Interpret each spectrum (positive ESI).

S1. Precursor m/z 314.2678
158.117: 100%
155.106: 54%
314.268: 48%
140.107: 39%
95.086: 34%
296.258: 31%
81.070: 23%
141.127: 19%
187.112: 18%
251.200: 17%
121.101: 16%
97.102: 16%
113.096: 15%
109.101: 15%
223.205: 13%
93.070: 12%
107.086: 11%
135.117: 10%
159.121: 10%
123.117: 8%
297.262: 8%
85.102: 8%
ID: Ion C18H36NO3+, likely [M+H]+ of C18H35NO3; structure open. RT 4.3 min.
Fragment ions: m/z 81.070 C6H9+ | m/z 85.102 C6H13+ | m/z 93.070 C7H9+ | m/z 95.086 C7H11+ | m/z 97.102 C7H13+ | m/z 107.086 C8H11+ | m/z 109.101 C8H13+ | m/z 113.096 C7H13O+ | m/z 121.101 C9H13+ | m/z 123.117 C9H15+ | m/z 135.117 C10H15+ | m/z 140.107 C8H14NO+ | m/z 141.127 C9H17O+ | m/z 155.106 C9H15O2+ | m/z 158.117 C8H16NO2+ | m/z 223.205 C15H27O+ (loss of C3H9NO2) | m/z 251.200 C16H27O2+ (loss of C2H9NO) | m/z 296.258 C18H34NO2+ (loss of H2O) | m/z 314.268 precursor

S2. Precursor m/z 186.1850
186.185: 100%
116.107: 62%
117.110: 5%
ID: Ion C11H24NO+, likely [M+H]+ of C11H23NO; structure open. Class: Fatty Acyls. RT 4.3 min.
Fragment ions: m/z 116.107 C6H14NO+ (loss of C5H10) | m/z 186.185 precursor

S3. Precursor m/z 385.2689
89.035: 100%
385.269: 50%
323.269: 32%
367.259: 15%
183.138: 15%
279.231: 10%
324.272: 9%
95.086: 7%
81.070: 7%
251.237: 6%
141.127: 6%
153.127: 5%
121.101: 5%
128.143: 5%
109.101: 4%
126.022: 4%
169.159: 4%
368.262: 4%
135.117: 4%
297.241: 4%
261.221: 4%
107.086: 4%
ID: Level 4: C20H36N2O5 | [M+H]+. RT 4.3 min.
Fragment ions: m/z 81.070 C6H9+ | m/z 89.035 C2H5N2O2+ | m/z 95.086 C7H11+ | m/z 109.101 C8H13+ | m/z 121.101 C9H13+ | m/z 128.143 C8H18N+ | m/z 141.127 C9H17O+ | m/z 153.127 C10H17O+ | m/z 169.159 C11H21O+ | m/z 183.138 C11H19O2+ | m/z 251.237 C17H31O+ | m/z 279.231 C18H31O2+ | m/z 323.269 C19H35N2O2+ (loss of CH2O3) | m/z 367.259 C20H35N2O4+ (loss of H2O) | m/z 385.269 precursor

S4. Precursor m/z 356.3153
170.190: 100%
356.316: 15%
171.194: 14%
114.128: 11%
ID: Tentative composition C21H42NO3+. RT 4.3 min.
Fragment ions: m/z 114.128 C7H16N+ | m/z 170.190 C11H24N+ | m/z 356.316 precursor

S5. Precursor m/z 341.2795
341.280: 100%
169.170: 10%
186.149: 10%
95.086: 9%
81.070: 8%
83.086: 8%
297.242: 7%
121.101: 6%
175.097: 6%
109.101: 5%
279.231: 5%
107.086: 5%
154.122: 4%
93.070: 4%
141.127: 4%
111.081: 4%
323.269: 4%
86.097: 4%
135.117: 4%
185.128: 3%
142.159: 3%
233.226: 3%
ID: Formula C19H36N2O3 ([M+H]+), rings plus double bonds: 3. No structure assigned. RT 4.4 min.
Fragment ions: m/z 81.070 C6H9+ | m/z 83.086 C6H11+ | m/z 86.097 C5H12N+ | m/z 93.070 C7H9+ | m/z 95.086 C7H11+ | m/z 107.086 C8H11+ | m/z 109.101 C8H13+ | m/z 111.081 C7H11O+ | m/z 121.101 C9H13+ | m/z 135.117 C10H15+ | m/z 141.127 C9H17O+ | m/z 142.159 C9H20N+ | m/z 154.122 C9H16NO+ | m/z 169.170 C10H21N2+ | m/z 185.128 C9H17N2O2+ | m/z 186.149 C10H20NO2+ | m/z 233.226 C17H29+ | m/z 279.231 C18H31O2+ (loss of CH6N2O) | m/z 297.242 C18H33O3+ (loss of CH4N2) | m/z 323.269 C19H35N2O2+ (loss of H2O) | m/z 341.280 precursor

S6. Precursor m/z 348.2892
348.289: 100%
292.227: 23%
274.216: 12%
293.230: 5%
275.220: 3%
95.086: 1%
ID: Ion formula C22H38NO2+; adduct and structure open. RT 4.4 min.
Fragment ions: m/z 274.216 C18H28NO+ (loss of C4H10O) | m/z 292.227 C18H30NO2+ (loss of C4H8) | m/z 348.289 precursor

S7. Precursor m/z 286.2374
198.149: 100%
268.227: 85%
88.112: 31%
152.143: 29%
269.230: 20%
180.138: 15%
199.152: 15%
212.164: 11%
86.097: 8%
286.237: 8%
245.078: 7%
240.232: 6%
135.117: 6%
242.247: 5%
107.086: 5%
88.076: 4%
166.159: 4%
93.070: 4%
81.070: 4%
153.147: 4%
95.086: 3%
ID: Ion C16H32NO3+, likely [M+H]+ of C16H31NO3; structure open. RT 4.4 min.
Possible structures for C16H31NO3 [M+H]+ (probability): CCCCCNC(=O)CCCCCCCCCC(=O)O (in silico), p=6% | CCC(C)CNC(=O)CCCCCCCCCC(=O)O (in silico), p=4% | other, p=90%
Fragment ions: m/z 86.097 C5H12N+ | m/z 88.076 C4H10NO+ | m/z 88.112 C5H14N+ | m/z 107.086 C8H11+ | m/z 135.117 C10H15+ | m/z 152.143 C10H18N+ | m/z 166.159 C11H20N+ | m/z 198.149 C11H20NO2+ (loss of C5H12O) | m/z 212.164 C12H22NO2+ (loss of C4H10O) | m/z 240.232 C15H30NO+ (loss of CH2O2) | m/z 242.247 C15H32NO+ (loss of CO2) | m/z 268.227 C16H30NO2+ (loss of H2O) | m/z 286.237 precursor

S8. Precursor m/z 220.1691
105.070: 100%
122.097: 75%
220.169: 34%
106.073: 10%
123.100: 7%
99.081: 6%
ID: Ion C14H22NO+, likely [M+H]+ of C14H21NO; structure open. Class: Fatty Acyls. RT 4.4 min.
Possible structures for C14H21NO [M+H]+ (probability): Phenylethylamide 219.2, CCCCCC(=O)NCCc1ccccc1, p=13% | other, p=87%
Fragment ions: m/z 99.081 C6H11O+ | m/z 105.070 C8H9+ | m/z 122.097 C8H12N+ (loss of C6H10O) | m/z 220.169 precursor

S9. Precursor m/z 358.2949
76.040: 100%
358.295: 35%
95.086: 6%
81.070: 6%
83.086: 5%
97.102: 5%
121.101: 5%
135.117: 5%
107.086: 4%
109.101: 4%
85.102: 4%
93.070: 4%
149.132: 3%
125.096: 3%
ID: Ion formula C20H40NO4+; adduct and structure open. Class: Carboxylic acids and derivatives. RT 4.4 min.
Fragment ions: m/z 76.040 C2H6NO2+ | m/z 81.070 C6H9+ | m/z 83.086 C6H11+ | m/z 95.086 C7H11+ | m/z 97.102 C7H13+ | m/z 107.086 C8H11+ | m/z 121.101 C9H13+ | m/z 135.117 C10H15+ | m/z 358.295 precursor

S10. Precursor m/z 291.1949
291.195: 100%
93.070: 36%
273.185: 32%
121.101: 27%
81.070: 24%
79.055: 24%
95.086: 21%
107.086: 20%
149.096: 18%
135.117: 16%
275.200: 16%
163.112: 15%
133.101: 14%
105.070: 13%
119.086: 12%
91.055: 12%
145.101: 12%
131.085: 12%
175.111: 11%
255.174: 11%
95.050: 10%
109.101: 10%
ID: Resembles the [M+H]+ spectrum of 8-[3-oxo-2-[(E)-pent-2-enyl]cyclopenten-1-yl]octanoic acid (CCC=CCC1=C(CCCCCCCC(=O)O)CCC1=O, m/z 293.2111); the precursor differs by -H2. That gives C18H26O3 ([M+H]+). Likely change: two fewer hydrogens (one more ring or double bond). The link is tentative. RT 4.4 min.
Fragment ions: m/z 79.055 C6H7+ | m/z 81.070 C6H9+ | m/z 91.055 C7H7+ | m/z 93.070 C7H9+ | m/z 95.050 C6H7O+ | m/z 95.086 C7H11+ | m/z 105.070 C8H9+ | m/z 107.086 C8H11+ | m/z 109.101 C8H13+ | m/z 119.086 C9H11+ | m/z 121.101 C9H13+ | m/z 131.085 C10H11+ | m/z 135.117 C10H15+ | m/z 145.101 C11H13+ | m/z 149.096 C10H13O+ | m/z 163.112 C11H15O+ | m/z 175.111 C12H15O+ | m/z 255.174 C18H23O+ (loss of 2 H2O) | m/z 273.185 C18H25O2+ (loss of H2O) | m/z 291.195 precursor

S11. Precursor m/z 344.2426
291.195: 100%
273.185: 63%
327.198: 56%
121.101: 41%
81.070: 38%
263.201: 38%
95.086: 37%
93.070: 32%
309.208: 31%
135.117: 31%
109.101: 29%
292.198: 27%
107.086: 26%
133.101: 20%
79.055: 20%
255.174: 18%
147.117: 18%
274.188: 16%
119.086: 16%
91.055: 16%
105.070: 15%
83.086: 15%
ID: Ion C18H34NO5+, likely [M+NH4]+ of C18H30O5; structure open. RT 4.5 min.
Fragment ions: m/z 79.055 C6H7+ | m/z 81.070 C6H9+ | m/z 83.086 C6H11+ | m/z 91.055 C7H7+ | m/z 93.070 C7H9+ | m/z 95.086 C7H11+ | m/z 105.070 C8H9+ | m/z 107.086 C8H11+ | m/z 109.101 C8H13+ | m/z 119.086 C9H11+ | m/z 121.101 C9H13+ | m/z 135.117 C10H15+ | m/z 147.117 C11H15+ | m/z 255.174 C18H23O+ (loss of H11NO4) | m/z 263.201 C17H27O2+ (loss of CH7NO3) | m/z 273.185 C18H25O2+ (loss of H9NO3) | m/z 291.195 C18H27O3+ (loss of 2 H2O + NH3)

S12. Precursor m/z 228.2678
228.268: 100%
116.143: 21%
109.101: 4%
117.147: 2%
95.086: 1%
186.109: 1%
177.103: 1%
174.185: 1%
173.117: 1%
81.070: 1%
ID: Ion formula C15H34N+; adduct and structure open. Class: Organonitrogen compounds. RT 4.5 min.
Fragment ions: m/z 116.143 C7H18N+ | m/z 228.268 precursor

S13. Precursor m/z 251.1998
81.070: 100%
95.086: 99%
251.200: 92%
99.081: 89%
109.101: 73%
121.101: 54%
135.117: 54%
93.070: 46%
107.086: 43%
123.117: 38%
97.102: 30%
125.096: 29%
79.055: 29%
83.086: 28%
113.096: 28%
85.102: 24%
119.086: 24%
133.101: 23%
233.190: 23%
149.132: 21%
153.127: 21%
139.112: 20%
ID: Ion formula C16H27O2+; adduct and structure open. RT 4.5 min.
Fragment ions: m/z 79.055 C6H7+ | m/z 81.070 C6H9+ | m/z 83.086 C6H11+ | m/z 85.102 C6H13+ | m/z 93.070 C7H9+ | m/z 95.086 C7H11+ | m/z 97.102 C7H13+ | m/z 99.081 C6H11O+ | m/z 107.086 C8H11+ | m/z 109.101 C8H13+ | m/z 113.096 C7H13O+ | m/z 119.086 C9H11+ | m/z 121.101 C9H13+ | m/z 123.117 C9H15+ | m/z 125.096 C8H13O+ | m/z 135.117 C10H15+ | m/z 139.112 C9H15O+ | m/z 149.132 C11H17+ | m/z 153.127 C10H17O+ (loss of C6H10O) | m/z 233.190 C16H25O+ (loss of H2O) | m/z 251.200 precursor

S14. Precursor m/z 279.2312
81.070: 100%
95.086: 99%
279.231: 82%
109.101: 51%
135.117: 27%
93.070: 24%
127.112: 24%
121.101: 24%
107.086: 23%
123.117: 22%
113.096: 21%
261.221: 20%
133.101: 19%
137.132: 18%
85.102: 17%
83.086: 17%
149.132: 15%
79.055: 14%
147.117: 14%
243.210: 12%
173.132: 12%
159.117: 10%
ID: Lipid FA 18:3 (C18H30O2, [M+H]+), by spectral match. The chain is known only by its carbons and double bonds. Compound class: fatty acid. RT 4.5 min.
Fragment ions: m/z 79.055 C6H7+ | m/z 81.070 C6H9+ | m/z 83.086 C6H11+ | m/z 93.070 C7H9+ | m/z 95.086 C7H11+ | m/z 107.086 C8H11+ | m/z 109.101 C8H13+ | m/z 121.101 C9H13+ | m/z 123.117 C9H15+ | m/z 135.117 C10H15+ | m/z 137.132 C10H17+ | m/z 147.117 C11H15+ | m/z 149.132 C11H17+ | m/z 243.210 C18H27+ (loss of 2 H2O) | m/z 261.221 C18H29O+ (loss of H2O) | m/z 279.231 precursor

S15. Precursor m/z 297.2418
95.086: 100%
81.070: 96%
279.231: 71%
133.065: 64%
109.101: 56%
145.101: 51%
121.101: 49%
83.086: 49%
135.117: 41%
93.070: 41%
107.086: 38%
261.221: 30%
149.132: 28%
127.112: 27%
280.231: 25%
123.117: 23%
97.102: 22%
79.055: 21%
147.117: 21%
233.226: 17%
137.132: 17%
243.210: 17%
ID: Ion formula C18H33O3+; adduct and structure open. RT 4.6 min.
Fragment ions: m/z 79.055 C6H7+ | m/z 81.070 C6H9+ | m/z 83.086 C6H11+ | m/z 93.070 C7H9+ | m/z 95.086 C7H11+ | m/z 97.102 C7H13+ | m/z 107.086 C8H11+ | m/z 109.101 C8H13+ | m/z 121.101 C9H13+ | m/z 123.117 C9H15+ | m/z 127.112 C8H15O+ | m/z 133.065 C9H9O+ | m/z 135.117 C10H15+ | m/z 137.132 C10H17+ | m/z 145.101 C11H13+ | m/z 147.117 C11H15+ | m/z 149.132 C11H17+ | m/z 233.226 C17H29+ (loss of CH2O2 + H2O) | m/z 243.210 C18H27+ (loss of 3 H2O) | m/z 261.221 C18H29O+ (loss of 2 H2O) | m/z 279.231 C18H31O2+ (loss of H2O)

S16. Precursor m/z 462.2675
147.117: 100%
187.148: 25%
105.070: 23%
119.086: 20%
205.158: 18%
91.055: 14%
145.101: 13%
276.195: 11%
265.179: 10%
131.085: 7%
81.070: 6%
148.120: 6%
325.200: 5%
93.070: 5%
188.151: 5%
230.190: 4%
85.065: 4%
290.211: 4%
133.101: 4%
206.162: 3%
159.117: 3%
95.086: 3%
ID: Ion C22H40NO9+, likely [M+NH4]+ of C22H36O9; structure open. Class: Carboxylic acids and derivatives. RT 4.6 min.
Fragment ions: m/z 81.070 C6H9+ | m/z 91.055 C7H7+ | m/z 93.070 C7H9+ | m/z 105.070 C8H9+ | m/z 119.086 C9H11+ | m/z 131.085 C10H11+ | m/z 145.101 C11H13+ | m/z 147.117 C11H15+ | m/z 187.148 C14H19+ | m/z 205.158 C14H21O+ | m/z 265.179 C16H25O3+ | m/z 325.200 C18H29O5+

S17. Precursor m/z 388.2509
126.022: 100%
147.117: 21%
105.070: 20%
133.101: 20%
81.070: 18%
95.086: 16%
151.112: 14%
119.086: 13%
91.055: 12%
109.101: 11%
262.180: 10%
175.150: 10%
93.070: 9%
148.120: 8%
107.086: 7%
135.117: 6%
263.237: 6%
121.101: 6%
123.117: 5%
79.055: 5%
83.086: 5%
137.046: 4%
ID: C20H37NO4S, [M+H]+: FA 18:2 amide of taurine or an isomer (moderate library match). (N-acyl amide). RT 4.6 min.
Fragment ions: m/z 79.055 C6H7+ | m/z 81.070 C6H9+ | m/z 83.086 C6H11+ | m/z 91.055 C7H7+ | m/z 93.070 C7H9+ | m/z 95.086 C7H11+ | m/z 105.070 C8H9+ | m/z 107.086 C8H11+ | m/z 109.101 C8H13+ | m/z 119.086 C9H11+ | m/z 121.101 C9H13+ | m/z 123.117 C9H15+ | m/z 126.022 C2H8NO3S+ | m/z 135.117 C10H15+ | m/z 147.117 C11H15+ | m/z 263.237 C18H31O+

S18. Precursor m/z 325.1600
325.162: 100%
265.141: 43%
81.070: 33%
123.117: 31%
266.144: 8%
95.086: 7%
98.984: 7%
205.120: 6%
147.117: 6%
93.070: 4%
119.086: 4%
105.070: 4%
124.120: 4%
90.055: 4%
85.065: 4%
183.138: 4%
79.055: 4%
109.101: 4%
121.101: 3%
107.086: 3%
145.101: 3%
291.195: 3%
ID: Ion C15H26NaO6+, likely [M+Na]+ of C15H26O6; structure open. RT 4.6 min.
Possible structures for C15H26O6 [M+Na]+ (probability): (3,6-diacetyloxy-2,4-dimethylheptyl) acetate, CC(=O)OCC(C)C(OC(C)=O)C(C)CC(C)OC(C)=O, p=5% | [(3R,4S,6R)-4,6-diacetyloxy-7-methyloctan-3-yl] acetate, CCC(OC(C)=O)C(CC(OC(C)=O)C(C)C)OC(C)=O, p=4% | CCCCCC(OC(C)=O)C(CCOC(C)=O)OC(C)=O (in silico), p=3% | other, p=88%
Fragment ions: m/z 79.055 C6H7+ | m/z 81.070 C6H9+ | m/z 85.065 C5H9O+ | m/z 93.070 C7H9+ | m/z 95.086 C7H11+ | m/z 105.070 C8H9+ | m/z 107.086 C8H11+ | m/z 109.101 C8H13+ | m/z 119.086 C9H11+ | m/z 121.101 C9H13+ | m/z 123.117 C9H15+ | m/z 145.101 C11H13+ | m/z 147.117 C11H15+ | m/z 183.138 C11H19O2+ | m/z 205.120 C11H18NaO2+ | m/z 265.141 C13H22NaO4+ (loss of C2H4O2) | m/z 325.162 precursor

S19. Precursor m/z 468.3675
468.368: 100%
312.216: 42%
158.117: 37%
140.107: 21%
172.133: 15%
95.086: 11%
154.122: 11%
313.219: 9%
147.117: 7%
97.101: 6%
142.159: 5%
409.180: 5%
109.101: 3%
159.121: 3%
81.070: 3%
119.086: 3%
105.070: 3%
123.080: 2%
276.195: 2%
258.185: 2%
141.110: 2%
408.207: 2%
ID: Level 4: C27H49NO5 | [M+H]+. RT 4.6 min.
Fragment ions: m/z 81.070 C6H9+ | m/z 95.086 C7H11+ | m/z 97.101 C7H13+ | m/z 105.070 C8H9+ | m/z 109.101 C8H13+ | m/z 119.086 C9H11+ | m/z 123.080 C8H11O+ | m/z 140.107 C8H14NO+ | m/z 142.159 C9H20N+ | m/z 147.117 C11H15+ | m/z 154.122 C9H16NO+ | m/z 158.117 C8H16NO2+ | m/z 172.133 C9H18NO2+ | m/z 312.216 C17H30NO4+ | m/z 468.368 precursor

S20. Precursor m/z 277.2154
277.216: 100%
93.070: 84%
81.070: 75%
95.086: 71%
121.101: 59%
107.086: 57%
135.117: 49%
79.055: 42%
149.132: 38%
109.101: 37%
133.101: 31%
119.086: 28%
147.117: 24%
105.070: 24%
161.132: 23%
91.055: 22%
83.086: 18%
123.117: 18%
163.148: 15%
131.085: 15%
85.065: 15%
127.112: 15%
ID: Ion formula C18H29O2+; adduct and structure open. RT 4.6 min.
Fragment ions: m/z 79.055 C6H7+ | m/z 81.070 C6H9+ | m/z 83.086 C6H11+ | m/z 85.065 C5H9O+ | m/z 91.055 C7H7+ | m/z 93.070 C7H9+ | m/z 95.086 C7H11+ | m/z 105.070 C8H9+ | m/z 107.086 C8H11+ | m/z 109.101 C8H13+ | m/z 119.086 C9H11+ | m/z 121.101 C9H13+ | m/z 123.117 C9H15+ | m/z 127.112 C8H15O+ | m/z 131.085 C10H11+ | m/z 135.117 C10H15+ | m/z 147.117 C11H15+ | m/z 149.132 C11H17+ | m/z 161.132 C12H17+ | m/z 163.148 C12H19+ | m/z 277.216 precursor

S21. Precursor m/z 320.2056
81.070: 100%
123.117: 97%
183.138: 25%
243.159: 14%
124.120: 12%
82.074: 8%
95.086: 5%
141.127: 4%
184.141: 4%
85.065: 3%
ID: Ion C15H30NO6+, likely [M+NH4]+ of C15H26O6; structure open. RT 4.6 min.
Possible structures for C15H26O6 [M+NH4]+ (probability): 2,2-bis(acetyloxymethyl)heptyl acetate, CCCCCC(COC(C)=O)(COC(C)=O)COC(C)=O, p=32% | (6,7-diacetyloxy-5-ethylheptyl) acetate, CCC(CCCCOC(C)=O)C(COC(C)=O)OC(C)=O, p=4% | CCCCCCC(OC(C)=O)C(COC(C)=O)OC(C)=O (in silico), p=4% | other, p=60%
Fragment ions: m/z 81.070 C6H9+ | m/z 95.086 C7H11+ | m/z 123.117 C9H15+ | m/z 141.127 C9H17O+ | m/z 183.138 C11H19O2+ | m/z 243.159 C13H23O4+ (loss of C2H7NO2)

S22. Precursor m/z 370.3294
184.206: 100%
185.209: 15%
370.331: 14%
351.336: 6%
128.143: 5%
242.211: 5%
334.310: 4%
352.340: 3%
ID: Ion formula C22H44NO3+; adduct and structure open. RT 4.6 min.
Fragment ions: m/z 128.143 C8H18N+ | m/z 184.206 C12H26N+ | m/z 242.211 C14H28NO2+ | m/z 334.310 C22H40NO+ (loss of 2 H2O) | m/z 370.331 precursor

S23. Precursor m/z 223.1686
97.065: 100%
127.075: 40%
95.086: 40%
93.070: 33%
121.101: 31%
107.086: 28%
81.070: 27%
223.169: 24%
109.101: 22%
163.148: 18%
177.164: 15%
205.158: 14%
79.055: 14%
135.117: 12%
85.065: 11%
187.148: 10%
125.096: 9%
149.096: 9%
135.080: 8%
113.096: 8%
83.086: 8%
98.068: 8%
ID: Ion formula C14H23O2+; adduct and structure open. RT 4.7 min.
Fragment ions: m/z 79.055 C6H7+ | m/z 81.070 C6H9+ | m/z 83.086 C6H11+ | m/z 85.065 C5H9O+ | m/z 93.070 C7H9+ | m/z 95.086 C7H11+ | m/z 97.065 C6H9O+ | m/z 107.086 C8H11+ | m/z 109.101 C8H13+ | m/z 113.096 C7H13O+ | m/z 121.101 C9H13+ | m/z 125.096 C8H13O+ (loss of C6H10O) | m/z 127.075 C7H11O2+ (loss of C7H12) | m/z 135.080 C9H11O+ (loss of C5H12O) | m/z 135.117 C10H15+ (loss of C4H8O2) | m/z 149.096 C10H13O+ (loss of C4H10O) | m/z 163.148 C12H19+ (loss of C2H4O2) | m/z 177.164 C13H21+ (loss of CH2O2) | m/z 187.148 C14H19+ (loss of 2 H2O) | m/z 205.158 C14H21O+ (loss of H2O) | m/z 223.169 precursor

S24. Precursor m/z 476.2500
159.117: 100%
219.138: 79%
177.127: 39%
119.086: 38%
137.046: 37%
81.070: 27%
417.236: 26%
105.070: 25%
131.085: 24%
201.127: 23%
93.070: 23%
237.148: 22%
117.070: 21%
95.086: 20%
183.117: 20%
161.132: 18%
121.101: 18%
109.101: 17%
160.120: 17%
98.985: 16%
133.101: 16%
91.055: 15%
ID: Ion formula C22H38NO10+; adduct and structure open. RT 4.7 min.
Fragment ions: m/z 81.070 C6H9+ | m/z 91.055 C7H7+ | m/z 93.070 C7H9+ | m/z 95.086 C7H11+ | m/z 105.070 C8H9+ | m/z 109.101 C8H13+ | m/z 117.070 C9H9+ | m/z 119.086 C9H11+ | m/z 121.101 C9H13+ | m/z 131.085 C10H11+ | m/z 159.117 C12H15+ | m/z 161.132 C12H17+ | m/z 177.127 C12H17O+ | m/z 183.117 C14H15+ | m/z 201.127 C14H17O+ | m/z 219.138 C14H19O2+ | m/z 237.148 C14H21O3+ | m/z 417.236 C20H35NO8+•

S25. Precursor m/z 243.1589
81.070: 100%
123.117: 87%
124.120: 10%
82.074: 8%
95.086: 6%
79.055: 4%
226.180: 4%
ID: Ion C13H23O4+, likely [M+H]+ of C13H22O4; structure open. RT 4.7 min.
Fragment ions: m/z 79.055 C6H7+ | m/z 81.070 C6H9+ | m/z 95.086 C7H11+ | m/z 123.117 C9H15+

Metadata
Organism: Homo sapiens
Mass spectrometer: Q Exactive
Preparation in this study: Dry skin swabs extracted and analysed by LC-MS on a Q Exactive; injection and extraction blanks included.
This injection: material: skin swab, left hip (dry swab); time: 18 days since placement; clinical group: post rupture
Title: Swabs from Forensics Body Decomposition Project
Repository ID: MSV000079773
